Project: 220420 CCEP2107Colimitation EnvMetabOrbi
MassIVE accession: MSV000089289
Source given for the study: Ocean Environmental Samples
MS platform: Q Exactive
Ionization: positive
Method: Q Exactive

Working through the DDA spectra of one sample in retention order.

Spectrum(title="F1", precursor_mz=325.1393, charge="1+", rt_s=117, mz=np.array([83.049, 85.029, 87.044, 95.049, 99.044, 111.044, 124.076, 140.071, 168.066, 190.086, 193.098, 218.118, 220.097, 234.112, 237.088, 244.097, 247.110, 251.105, 261.123, 262.106, 263.103, 263.139, 265.118, 275.103, 279.098, 279.134, 280.117, 289.081, 289.118, 290.104, 293.113, 307.093, 307.129, 307.166, 308.111, 325.140]), intensity=np.array([0.03, 0.03, 0.03, 0.03, 0.03, 0.04, 0.03, 0.06, 0.04, 0.03, 0.04, 0.03, 0.04, 0.03, 0.04, 0.03, 0.06, 0.03, 0.06, 0.05, 0.03, 0.07, 0.05, 0.05, 0.03, 0.09, 0.06, 0.03, 0.18, 0.06, 0.09, 0.08, 0.45, 0.03, 0.13, 1.00]), ion=["C5H7O+", "C4H5O2+", "C4H7O2+", "C6H7O+", "C5H7O2+", "C6H7O2+", "C7H10NO+", "C7H10NO2+", "C8H10NO3+", "C11H12NO2+", "C10H13N2O2+", "C13H16NO2+", "C12H14NO3+", "C13H16NO3+ (loss of C2H5NO3)", "", "C14H14NO3+ (loss of CH7NO3)", "", "", "C14H17N2O3+ (loss of CH2O2 + H2O)", "", "C13H15N2O4+ (loss of C2H6O2)", "C14H19N2O3+ (loss of CH2O3)", "C13H17N2O4+ (loss of C2H4O2)", "C14H15N2O4+ (loss of CH6O2)", "C13H15N2O5+ (loss of C2H6O)", "C14H19N2O4+ (loss of CH2O2)", "", "", "C15H17N2O4+ (loss of 2 H2O)", "", "C14H17N2O5+ (loss of CH4O)", "", "C15H19N2O5+ (loss of H2O)", "", "", "precursor"])
Call: Ion formula C15H21N2O6+; adduct and structure open.

Spectrum(title="F2", precursor_mz=307.1288, charge="1+", rt_s=119, mz=np.array([83.049, 85.029, 85.065, 87.044, 95.049, 99.044, 110.060, 111.044, 113.060, 116.071, 123.080, 125.060, 126.055, 127.040, 137.060, 139.039, 164.070, 165.055, 182.081, 214.107, 218.119, 219.113, 243.113, 245.129, 246.133, 247.108, 261.123, 263.139, 271.108, 275.101, 275.139, 289.082, 289.118, 289.155, 290.104, 307.130]), intensity=np.array([0.06, 0.09, 0.02, 0.03, 0.02, 0.05, 0.04, 0.06, 0.04, 0.12, 0.02, 0.03, 0.03, 0.02, 0.02, 0.03, 0.02, 0.02, 0.02, 0.13, 0.02, 0.02, 0.02, 0.08, 0.03, 0.03, 0.07, 0.04, 0.04, 0.04, 0.02, 0.03, 0.23, 0.06, 0.04, 1.00]), ion=["C5H7O+", "C4H5O2+", "C5H9O+", "C4H7O2+", "C6H7O+", "C5H7O2+", "C6H8NO+", "C6H7O2+", "C6H9O2+", "C5H10NO2+", "C8H11O+", "C7H9O2+", "C6H8NO2+", "C6H7O3+", "C8H9O2+", "C7H7O3+", "C9H10NO2+", "C9H9O3+", "C9H12NO3+", "C10H16NO4+ (loss of C5H3NO)", "C13H16NO2+ (loss of C2H3NO3)", "C12H15N2O2+ (loss of C3H4O3)", "C14H15N2O2+ (loss of CH2O2 + H2O)", "C14H17N2O2+ (loss of CH2O3)", "", "C13H15N2O3+ (loss of C2H4O2)", "C14H17N2O3+ (loss of CH2O2)", "C14H19N2O3+ (loss of CO2)", "C15H15N2O3+ (loss of 2 H2O)", "", "", "", "C15H17N2O4+ (loss of H2O)", "", "", "precursor"])
Call: Ion formula C15H19N2O5+; adduct and structure open.

Spectrum(title="F3", precursor_mz=369.1292, charge="1+", rt_s=120, mz=np.array([85.029, 97.029, 99.044, 110.060, 111.044, 220.097, 229.097, 247.108, 257.093, 261.124, 273.088, 275.103, 288.088, 289.119, 291.099, 305.113, 306.098, 307.130, 319.093, 323.126, 333.107, 333.144, 334.092, 334.134, 337.103, 337.140, 351.119, 351.155, 352.105, 352.146, 369.129]), intensity=np.array([0.06, 0.04, 0.06, 0.04, 0.04, 0.03, 0.08, 0.07, 0.07, 0.07, 0.07, 0.13, 0.05, 0.05, 0.16, 0.09, 0.05, 0.08, 0.26, 0.08, 0.15, 0.03, 0.06, 0.04, 0.13, 0.04, 0.83, 0.06, 0.14, 0.10, 1.00]), ion=["C4H5O2+", "C5H5O2+", "C5H7O2+", "C6H8NO+", "C6H7O2+", "C12H14NO3+", "C13H13N2O2+", "C13H15N2O3+", "C14H13N2O3+", "C14H17N2O3+", "C14H13N2O4+ (loss of C2H8O4)", "C14H15N2O4+ (loss of C2H6O4)", "", "C15H17N2O4+ (loss of CH4O4)", "C14H15N2O5+ (loss of C2H6O3)", "C15H17N2O5+ (loss of CH2O2 + H2O)", "C15H16NO6+ (loss of CH5NO2)", "C15H19N2O5+ (loss of CH2O3)", "C15H15N2O6+ (loss of CH6O2)", "", "", "", "C16H16NO7+ (loss of H2O + NH3)", "", "C15H17N2O7+ (loss of CH4O)", "", "C16H19N2O7+ (loss of H2O)", "", "", "", "precursor"])
Call: C16H21N2O8+; most likely C16H20N2O8 as [M+H]+. No structure assigned.

Spectrum(title="F4", precursor_mz=206.1176, charge="1+", rt_s=121, mz=np.array([81.034, 83.049, 85.065, 88.076, 97.065, 111.044, 113.060, 129.055, 132.102, 139.039, 143.070, 145.089, 146.096, 153.055, 153.091, 157.050, 160.075, 160.112, 162.091, 171.065, 178.123, 188.069, 188.107, 188.142, 189.078, 206.118]), intensity=np.array([0.01, 0.01, 0.06, 0.01, 0.01, 0.02, 0.14, 0.02, 0.01, 0.01, 0.01, 0.02, 0.01, 0.01, 0.01, 0.01, 0.01, 0.04, 0.01, 0.03, 0.03, 0.01, 0.06, 0.01, 0.01, 1.00]), ion=["C5H5O+", "C5H7O+", "C5H9O+", "C4H10NO+", "C6H9O+", "C6H7O2+ (loss of C6H9N)", "C6H9O2+ (loss of C6H7N)", "", "", "", "", "C10H11N+•", "C10H12N+ (loss of C2H4O2)", "", "C9H13O2+ (loss of C3H3N)", "", "C10H10NO+ (loss of C2H6O)", "C11H14N+ (loss of CH2O2)", "C10H12NO+ (loss of C2H4O)", "", "C11H16NO+ (loss of CO)", "", "C12H14NO+ (loss of H2O)", "", "", "precursor"])
Call: Ion formula C12H16NO2+; adduct and structure open.

Spectrum(title="F5", precursor_mz=252.1231, charge="1+", rt_s=122, mz=np.array([113.060, 192.101, 220.097, 234.075, 234.113, 252.124]), intensity=np.array([0.07, 0.06, 0.05, 0.04, 1.00, 0.45]), ion=["C6H9O2+", "C11H14NO2+ (loss of C2H4O2)", "C12H14NO3+ (loss of CH4O)", "", "C13H16NO3+ (loss of H2O)", "precursor"])
Call: Ion formula C13H18NO4+; adduct and structure open.

Spectrum(title="F6", precursor_mz=321.1447, charge="1+", rt_s=124, mz=np.array([83.049, 85.029, 85.065, 95.049, 99.044, 108.081, 110.060, 111.044, 122.060, 124.076, 125.060, 141.055, 143.071, 152.071, 176.107, 177.115, 180.102, 243.112, 257.091, 257.129, 259.108, 261.088, 261.124, 271.107, 275.103, 275.139, 277.156, 285.087, 285.123, 289.083, 289.119, 303.098, 303.134, 303.169, 304.123, 321.146]), intensity=np.array([0.02, 0.02, 0.01, 0.02, 0.02, 0.01, 0.01, 0.02, 0.02, 0.01, 0.01, 0.02, 0.01, 0.01, 0.02, 0.01, 0.01, 0.02, 0.01, 0.01, 0.01, 0.02, 0.01, 0.01, 0.03, 0.02, 0.03, 0.03, 0.01, 0.02, 0.04, 0.05, 0.13, 0.01, 0.02, 1.00]), ion=["C5H7O+", "C4H5O2+", "C5H9O+", "C6H7O+", "C5H7O2+", "C7H10N+", "C6H8NO+", "C6H7O2+", "C7H8NO+", "C7H10NO+", "C7H9O2+", "C7H9O3+", "C7H11O3+", "C8H10NO2+", "C11H14NO+", "C11H15NO+•", "C10H14NO2+", "C14H15N2O2+ (loss of C2H6O3)", "", "C15H17N2O2+ (loss of CH2O2 + H2O)", "C14H15N2O3+ (loss of C2H6O2)", "C13H13N2O4+ (loss of C3H8O)", "C14H17N2O3+ (loss of C2H4O2)", "C15H15N2O3+ (loss of CH6O2)", "C14H15N2O4+ (loss of C2H6O)", "C15H19N2O3+ (loss of CH2O2)", "", "", "C16H17N2O3+ (loss of 2 H2O)", "", "C15H17N2O4+ (loss of CH4O)", "", "C16H19N2O4+ (loss of H2O)", "", "", "precursor"])
Call: Ion formula C16H21N2O5+; adduct and structure open.

Spectrum(title="F7", precursor_mz=251.1028, charge="1+", rt_s=126, mz=np.array([83.049, 88.039, 95.049, 107.086, 109.065, 113.060, 135.080, 139.075, 141.055, 146.060, 157.086, 162.092, 177.102, 183.102, 189.103, 189.139, 190.086, 190.123, 191.082, 192.102, 205.098, 205.135, 206.080, 206.118, 207.113, 215.084, 215.118, 219.077, 219.112, 223.110, 223.144, 233.092, 233.129, 234.075, 234.113, 251.103]), intensity=np.array([0.01, 0.02, 0.03, 0.01, 0.01, 0.02, 0.02, 0.06, 0.04, 0.08, 0.01, 0.01, 0.02, 0.04, 0.02, 0.03, 0.02, 0.01, 0.04, 0.01, 0.04, 0.03, 0.02, 0.03, 0.02, 0.03, 0.07, 0.04, 0.05, 0.02, 0.02, 0.25, 0.17, 0.01, 0.04, 1.00]), ion=["C5H7O+", "C3H6NO2+", "C6H7O+", "C8H11+", "C7H9O+", "C6H9O2+", "C9H11O+", "C8H11O2+", "C7H9O3+", "C9H8NO+", "C8H13O3+ (loss of C4H2N2O)", "C10H12NO+ (loss of C2H3NO3)", "C10H13N2O+ (loss of C2H2O3)", "C10H15O3+ (loss of C2N2O)", "C11H13N2O+ (loss of CH2O3)", "", "C11H12NO2+ (loss of CH3NO2)", "", "C10H11N2O2+ (loss of C2H4O2)", "C11H14NO2+ (loss of CHNO2)", "C11H13N2O2+ (loss of CH2O2)", "", "C11H12NO3+ (loss of CH3NO)", "", "C11H15N2O2+ (loss of CO2)", "", "", "C11H11N2O3+ (loss of CH4O)", "", "", "", "C12H13N2O3+ (loss of H2O)", "", "", "", "precursor"])
Call: Ion formula C12H15N2O4+; adduct and structure open.

Spectrum(title="F8", precursor_mz=352.1965, charge="1+", rt_s=127, mz=np.array([82.065, 83.049, 84.044, 85.029, 86.060, 87.044, 88.076, 97.065, 98.060, 99.044, 100.076, 101.060, 102.055, 110.060, 111.044, 112.076, 113.060, 114.091, 118.086, 124.076, 125.060, 128.071, 132.102, 142.086, 143.071, 144.102, 160.097, 174.113, 289.118, 307.129, 317.110, 320.171, 334.094, 334.135, 334.179, 335.123]), intensity=np.array([0.05, 0.09, 0.07, 0.13, 0.07, 0.07, 0.28, 0.07, 0.18, 0.06, 0.05, 0.05, 0.08, 0.05, 0.09, 0.07, 0.06, 0.08, 0.10, 0.06, 0.06, 0.07, 0.09, 0.15, 0.05, 0.10, 1.00, 0.31, 0.06, 0.09, 0.07, 0.30, 0.05, 0.11, 0.06, 0.19]), ion=["C5H8N+", "C5H7O+", "C4H6NO+", "C4H5O2+", "C4H8NO+", "C4H7O2+", "C4H10NO+", "C6H9O+", "C5H8NO+", "C5H7O2+", "C5H10NO+", "C5H9O2+", "C4H8NO2+", "C6H8NO+", "C6H7O2+", "C6H10NO+", "C6H9O2+", "C6H12NO+", "C5H12NO2+", "C7H10NO+", "C7H9O2+", "C6H10NO2+", "C6H14NO2+", "C7H12NO2+", "C7H11O3+", "C7H14NO2+", "C7H14NO3+", "C8H16NO3+", "", "", "", "C14H26NO7+ (loss of CH4O)", "", "", "", ""])
Call: C15H30NO8+; most likely C15H29NO8 as [M+H]+. No structure assigned. Class: Organooxygen compounds.

Spectrum(title="F9", precursor_mz=256.1755, charge="1+", rt_s=129, mz=np.array([89.060, 133.086, 151.097, 177.112, 195.123, 239.149]), intensity=np.array([1.00, 0.68, 0.06, 0.09, 0.05, 0.79]), ion=["C4H9O2+", "C6H13O3+", "C6H15O4+", "C8H17O4+ (loss of C2H9NO2)", "C8H19O5+ (loss of C2H7NO)", "C10H23O6+ (loss of NH3)"])
Call: C10H22O6, seen as [M+NH4]+; assigned to pentaethylene glycol, OCCOCCOCCOCCOCCO. Class: Organooxygen compounds.
Structure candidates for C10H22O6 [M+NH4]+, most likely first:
- pentaethylene glycol, OCCOCCOCCOCCOCCO: 91%
- something else: 9%

Spectrum(title="F10", precursor_mz=237.1235, charge="1+", rt_s=129, mz=np.array([83.049, 85.029, 87.044, 95.049, 99.044, 111.044, 113.060, 121.076, 127.039, 127.076, 136.076, 149.096, 154.087, 155.034, 163.087, 174.092, 175.123, 176.070, 176.107, 177.066, 177.103, 178.086, 191.119, 192.065, 192.102, 193.097, 193.134, 201.101, 205.097, 209.128, 219.077, 219.113, 219.147, 220.061, 220.096, 237.124]), intensity=np.array([0.01, 0.02, 0.03, 0.02, 0.02, 0.03, 0.02, 0.01, 0.02, 0.01, 0.02, 0.01, 0.01, 0.02, 0.01, 0.01, 0.02, 0.01, 0.01, 0.02, 0.05, 0.02, 0.05, 0.01, 0.03, 0.04, 0.03, 0.03, 0.10, 0.01, 0.04, 0.21, 0.06, 0.01, 0.04, 1.00]), ion=["C5H7O+", "C4H5O2+", "C4H7O2+", "C6H7O+", "C5H7O2+", "C6H7O2+", "C6H9O2+", "C7H9N2+", "C6H7O3+", "C7H11O2+", "C8H10NO+", "C10H13O+ (loss of C2H4N2O2)", "C8H12NO2+ (loss of C4H5NO)", "", "C9H11N2O+ (loss of C3H6O2)", "C11H12NO+ (loss of CH5NO2)", "C11H15N2+ (loss of CH2O3)", "C10H10NO2+ (loss of C2H7NO)", "C11H14NO+ (loss of CH3NO2)", "C9H9N2O2+ (loss of C3H8O)", "C10H13N2O+ (loss of C2H4O2)", "C10H12NO2+ (loss of C2H5NO)", "C11H15N2O+ (loss of CH2O2)", "C10H10NO3+ (loss of C2H7N)", "C11H14NO2+ (loss of CH3NO)", "C10H13N2O2+ (loss of C2H4O)", "C11H17N2O+ (loss of CO2)", "", "C11H13N2O2+ (loss of CH4O)", "C11H17N2O2+ (loss of CO)", "", "C12H15N2O2+ (loss of H2O)", "", "", "C12H14NO3+ (loss of NH3)", "precursor"])
Call: Ion formula C12H17N2O3+; adduct and structure open.

Spectrum(title="F11", precursor_mz=281.1497, charge="1+", rt_s=130, mz=np.array([110.060, 124.076, 127.039, 136.062, 147.092, 162.041, 163.087, 176.107, 179.118, 190.087, 191.154, 193.099, 193.134, 207.113, 217.136, 218.081, 218.118, 219.115, 219.149, 220.098, 221.093, 221.129, 231.113, 235.110, 235.145, 236.091, 236.127, 237.124, 245.129, 249.087, 249.122, 263.104, 263.139, 264.087, 264.124, 281.150]), intensity=np.array([0.01, 0.03, 0.02, 0.03, 0.02, 0.02, 0.01, 0.01, 0.02, 0.01, 0.01, 0.01, 0.07, 0.03, 0.02, 0.01, 0.01, 0.02, 0.04, 0.01, 0.02, 0.02, 0.01, 0.02, 0.03, 0.02, 0.01, 0.05, 0.09, 0.03, 0.03, 0.08, 0.22, 0.02, 0.05, 1.00]), ion=["C6H8NO+", "C7H10NO+", "C6H7O3+", "", "C9H11N2+", "", "C9H11N2O+", "C11H14NO+", "C10H15N2O+", "C11H12NO2+ (loss of C3H9NO2)", "C12H19N2+ (loss of C2H2O4)", "", "C11H17N2O+ (loss of C3H4O3)", "C11H15N2O2+ (loss of C3H6O2)", "", "C12H12NO3+ (loss of C2H9NO)", "C13H16NO2+ (loss of CH5NO2)", "", "C13H19N2O+ (loss of CH2O3)", "C12H14NO3+ (loss of C2H7NO)", "C11H13N2O3+ (loss of C3H8O)", "C12H17N2O2+ (loss of C2H4O2)", "C13H15N2O2+ (loss of CH6O2)", "", "C13H19N2O2+ (loss of CH2O2)", "C12H14NO4+ (loss of C2H7N)", "", "C12H17N2O3+ (loss of C2H4O)", "C14H17N2O2+ (loss of 2 H2O)", "", "", "", "C14H19N2O3+ (loss of H2O)", "", "C14H18NO4+ (loss of NH3)", "precursor"])
Call: Ion formula C14H21N2O4+; adduct and structure open.

Spectrum(title="F12", precursor_mz=216.1232, charge="1+", rt_s=131, mz=np.array([83.049, 84.045, 93.070, 97.065, 98.060, 100.076, 110.060, 111.044, 112.076, 113.060, 124.039, 124.076, 125.060, 128.071, 129.055, 138.055, 139.076, 140.071, 142.050, 142.086, 152.071, 153.092, 154.123, 156.065, 156.102, 163.075, 166.050, 170.081, 181.086, 184.061, 184.097, 198.076, 198.113, 198.148, 199.098, 216.123]), intensity=np.array([0.05, 0.04, 0.03, 0.03, 0.07, 0.04, 0.05, 0.07, 0.08, 0.04, 0.03, 0.05, 0.05, 0.04, 0.04, 0.04, 0.04, 0.04, 0.03, 0.11, 0.03, 0.03, 0.11, 0.09, 0.06, 0.03, 0.03, 0.06, 0.06, 0.05, 0.04, 0.07, 0.07, 0.04, 0.04, 1.00]), ion=["C5H7O+", "C4H6NO+", "C7H9+", "C6H9O+", "C5H8NO+", "C5H10NO+", "C6H8NO+", "C6H7O2+", "C6H10NO+", "C6H9O2+", "", "C7H10NO+ (loss of C3H8O3)", "C7H9O2+ (loss of C3H9NO2)", "C6H10NO2+ (loss of C4H8O2)", "C6H9O3+ (loss of C4H9NO)", "C7H8NO2+ (loss of C3H10O2)", "C8H11O2+ (loss of C2H7NO2)", "C7H10NO2+ (loss of C3H8O2)", "C6H8NO3+ (loss of C4H10O)", "C7H12NO2+ (loss of C3H6O2)", "C8H10NO2+ (loss of C2H8O2)", "C9H13O2+ (loss of CH5NO2)", "C9H16NO+ (loss of CH2O3)", "C7H10NO3+ (loss of C3H8O)", "C8H14NO2+ (loss of C2H4O2)", "C10H11O2+ (loss of 2 H2O + NH3)", "", "C8H12NO3+ (loss of C2H6O)", "C10H13O3+ (loss of H2O + NH3)", "", "C9H14NO3+ (loss of CH4O)", "", "C10H16NO3+ (loss of H2O)", "", "C10H15O4+ (loss of NH3)", "precursor"])
Call: Ion formula C10H18NO4+; adduct and structure open.

Spectrum(title="F13", precursor_mz=202.1074, charge="1+", rt_s=132, mz=np.array([82.065, 83.049, 84.045, 86.060, 90.055, 95.049, 95.060, 96.081, 97.065, 98.060, 99.044, 100.076, 101.060, 110.060, 111.044, 111.055, 113.060, 114.055, 124.076, 125.060, 126.055, 128.071, 138.091, 140.071, 142.050, 142.086, 143.071, 152.071, 156.102, 160.097, 166.086, 167.070, 170.081, 184.097, 185.082, 202.106]), intensity=np.array([0.17, 0.79, 0.35, 0.23, 0.21, 0.23, 0.30, 0.17, 0.20, 0.20, 0.31, 0.19, 0.16, 0.59, 0.65, 0.73, 0.17, 0.15, 0.55, 0.53, 0.27, 1.00, 0.10, 0.10, 0.10, 0.66, 0.12, 0.41, 0.13, 0.11, 0.24, 0.11, 0.55, 0.44, 0.09, 0.43]), ion=["C5H8N+", "C5H7O+", "C4H6NO+", "C4H8NO+", "C3H8NO2+", "C6H7O+", "", "C6H10N+", "C6H9O+", "C5H8NO+", "C5H7O2+", "C5H10NO+", "C5H9O2+", "C6H8NO+ (loss of C3H8O3)", "C6H7O2+ (loss of C3H9NO2)", "", "", "C5H8NO2+ (loss of C4H8O2)", "C7H10NO+ (loss of C2H6O3)", "C7H9O2+ (loss of C2H7NO2)", "C6H8NO2+ (loss of C3H8O2)", "C6H10NO2+ (loss of C3H6O2)", "C8H12NO+ (loss of CH2O2 + H2O)", "C7H10NO2+ (loss of C2H6O2)", "C6H8NO3+ (loss of C3H8O)", "C7H12NO2+ (loss of C2H4O2)", "C7H11O3+ (loss of C2H5NO)", "C8H10NO2+ (loss of CH6O2)", "C8H14NO2+ (loss of CH2O2)", "C7H14NO3+ (loss of C2H2O)", "C9H12NO2+ (loss of 2 H2O)", "C9H11O3+ (loss of H2O + NH3)", "C8H12NO3+ (loss of CH4O)", "C9H14NO3+ (loss of H2O)", "C9H13O4+ (loss of NH3)", "precursor"])
Call: Ion formula C9H16NO4+; adduct and structure open.

Spectrum(title="F14", precursor_mz=293.1497, charge="1+", rt_s=132, mz=np.array([81.034, 83.049, 85.029, 87.044, 95.049, 99.044, 111.044, 113.060, 127.039, 131.071, 136.076, 137.061, 139.039, 141.055, 165.055, 169.050, 205.098, 206.118, 231.115, 231.149, 233.094, 233.131, 243.112, 247.109, 247.145, 248.090, 249.123, 249.159, 257.128, 261.089, 261.124, 275.103, 275.139, 276.087, 276.121, 293.151]), intensity=np.array([0.02, 0.01, 0.03, 0.04, 0.02, 0.02, 0.03, 0.03, 0.02, 0.02, 0.02, 0.02, 0.04, 0.01, 0.02, 0.03, 0.02, 0.02, 0.02, 0.02, 0.02, 0.02, 0.01, 0.03, 0.04, 0.02, 0.02, 0.02, 0.02, 0.02, 0.04, 0.07, 0.14, 0.02, 0.03, 1.00]), ion=["C5H5O+", "C5H7O+", "C4H5O2+", "C4H7O2+", "C6H7O+", "C5H7O2+", "C6H7O2+", "C6H9O2+", "C6H7O3+", "C6H11O3+", "C8H10NO+", "C8H9O2+", "C7H7O3+", "C7H9O3+", "C9H9O3+", "C8H9O4+", "C11H13N2O2+ (loss of C4H8O2)", "C12H16NO2+ (loss of C3H5NO2)", "", "C14H19N2O+ (loss of CH2O3)", "", "", "", "", "C14H19N2O2+ (loss of CH2O2)", "", "C13H17N2O3+ (loss of C2H4O)", "", "C15H17N2O2+ (loss of 2 H2O)", "", "C14H17N2O3+ (loss of CH4O)", "", "C15H19N2O3+ (loss of H2O)", "", "", "precursor"])
Call: Ion formula C15H21N2O4+; adduct and structure open.

Spectrum(title="F15", precursor_mz=221.1285, charge="1+", rt_s=135, mz=np.array([111.044, 146.084, 163.087, 171.066, 175.123, 188.095, 193.134, 203.081, 203.118, 221.129]), intensity=np.array([0.02, 0.05, 0.02, 0.02, 0.17, 0.02, 0.02, 0.02, 0.40, 1.00]), ion=["C6H7O2+", "C9H10N2+•", "C9H11N2O+ (loss of C3H6O)", "", "C11H15N2+ (loss of CH2O2)", "", "C11H17N2O+ (loss of CO)", "", "C12H15N2O+ (loss of H2O)", "precursor"])
Call: Ion formula C12H17N2O2+; adduct and structure open.

Spectrum(title="F16", precursor_mz=278.1387, charge="1+", rt_s=135, mz=np.array([83.049, 98.060, 102.092, 110.060, 111.044, 125.060, 126.055, 128.071, 142.086, 158.081, 170.081, 184.097, 196.097, 204.087, 218.117, 225.076, 225.113, 228.086, 228.123, 232.097, 232.133, 234.148, 243.087, 243.124, 246.113, 246.134, 260.128, 260.166, 261.125, 278.140]), intensity=np.array([0.02, 0.02, 0.02, 0.03, 0.03, 0.05, 0.03, 0.07, 0.03, 0.45, 0.02, 0.03, 0.03, 0.03, 0.02, 0.02, 0.02, 0.02, 0.04, 0.02, 0.02, 0.03, 0.02, 0.03, 0.02, 0.06, 0.04, 0.02, 0.02, 1.00]), ion=["C5H7O+", "C5H8NO+", "C5H12NO+", "C6H8NO+", "C6H7O2+", "C7H9O2+", "C6H8NO2+", "C6H10NO2+", "C7H12NO2+", "C7H12NO3+", "C8H12NO3+", "C9H14NO3+ (loss of C6H6O)", "C10H14NO3+ (loss of C5H6O)", "", "C13H16NO2+ (loss of C2H4O2)", "", "C12H17O4+ (loss of C3H3N)", "", "C11H18NO4+ (loss of C4H2)", "C13H14NO3+ (loss of C2H6O)", "C14H18NO2+ (loss of CH2O2)", "C14H20NO2+ (loss of CO2)", "", "", "C14H16NO3+ (loss of CH4O)", "", "C15H18NO3+ (loss of H2O)", "", "", "precursor"])
Call: Ion formula C15H20NO4+; adduct and structure open.

Spectrum(title="F17", precursor_mz=263.1391, charge="1+", rt_s=137, mz=np.array([81.034, 83.049, 87.044, 95.049, 97.065, 99.044, 110.060, 111.044, 113.060, 121.029, 125.060, 127.039, 135.044, 139.039, 141.055, 153.055, 158.096, 167.070, 169.050, 171.066, 176.107, 203.082, 203.121, 213.102, 216.103, 217.100, 217.134, 218.118, 219.149, 227.081, 231.113, 245.092, 245.129, 246.116, 246.149, 263.140]), intensity=np.array([0.01, 0.02, 0.01, 0.01, 0.02, 0.01, 0.01, 0.03, 0.01, 0.02, 0.02, 0.03, 0.02, 0.02, 0.01, 0.02, 0.03, 0.01, 0.01, 0.02, 0.02, 0.01, 0.02, 0.05, 0.02, 0.02, 0.03, 0.03, 0.02, 0.02, 0.11, 0.07, 0.19, 0.02, 0.02, 1.00]), ion=["C5H5O+", "C5H7O+", "C4H7O2+", "C6H7O+", "C6H9O+", "C5H7O2+", "C6H8NO+", "C6H7O2+", "C6H9O2+", "C7H5O2+", "C7H9O2+", "C6H7O3+", "C8H7O2+", "C7H7O3+", "C7H9O3+", "C8H9O3+", "C11H12N+", "C9H11O3+ (loss of C5H8N2)", "", "", "C11H14NO+ (loss of C3H5NO2)", "C11H11N2O2+ (loss of C3H8O)", "", "C13H13N2O+ (loss of CH6O2)", "C13H14NO2+ (loss of CH5NO)", "", "C13H17N2O+ (loss of CH2O2)", "C13H16NO2+ (loss of CH3NO)", "C13H19N2O+ (loss of CO2)", "", "C13H15N2O2+ (loss of CH4O)", "", "C14H17N2O2+ (loss of H2O)", "", "", "precursor"])
Call: Ion formula C14H19N2O3+; adduct and structure open.

Spectrum(title="F18", precursor_mz=309.1445, charge="1+", rt_s=137, mz=np.array([81.070, 95.049, 124.076, 126.022, 142.086, 147.092, 166.086, 184.097, 210.079, 223.038, 228.066, 231.115, 235.110, 245.095, 245.130, 246.076, 246.113, 247.145, 249.088, 249.124, 259.108, 263.103, 263.139, 264.087, 264.119, 265.121, 273.123, 274.071, 274.107, 277.082, 277.118, 291.098, 291.134, 292.082, 292.120, 309.146]), intensity=np.array([0.02, 0.02, 0.04, 0.09, 0.04, 0.05, 0.02, 0.08, 0.04, 0.03, 0.02, 0.03, 0.02, 0.02, 0.04, 0.03, 0.03, 0.04, 0.02, 0.05, 0.03, 0.06, 0.05, 0.02, 0.02, 0.02, 0.06, 0.04, 0.03, 0.03, 0.06, 0.22, 0.27, 0.06, 0.07, 1.00]), ion=["C6H9+", "C6H7O+", "C7H10NO+", "", "C7H12NO2+", "C9H11N2+", "C9H12NO2+", "C9H14NO3+", "C13H10N2O+•", "", "C13H10NO3+ (loss of C2H11NO2)", "", "", "", "", "C13H12NO4+ (loss of C2H9NO)", "C14H16NO3+ (loss of CH5NO2)", "C14H19N2O2+ (loss of CH2O3)", "C12H13N2O4+ (loss of C3H8O)", "C13H17N2O3+ (loss of C2H4O2)", "C14H15N2O3+ (loss of CH6O2)", "C13H15N2O4+ (loss of C2H6O)", "C14H19N2O3+ (loss of CH2O2)", "C13H14NO5+ (loss of C2H7N)", "", "", "C15H17N2O3+ (loss of 2 H2O)", "", "C15H16NO4+ (loss of H2O + NH3)", "", "C14H17N2O4+ (loss of CH4O)", "", "C15H19N2O4+ (loss of H2O)", "", "", "precursor"])
Call: Ion formula C15H21N2O5+; adduct and structure open.
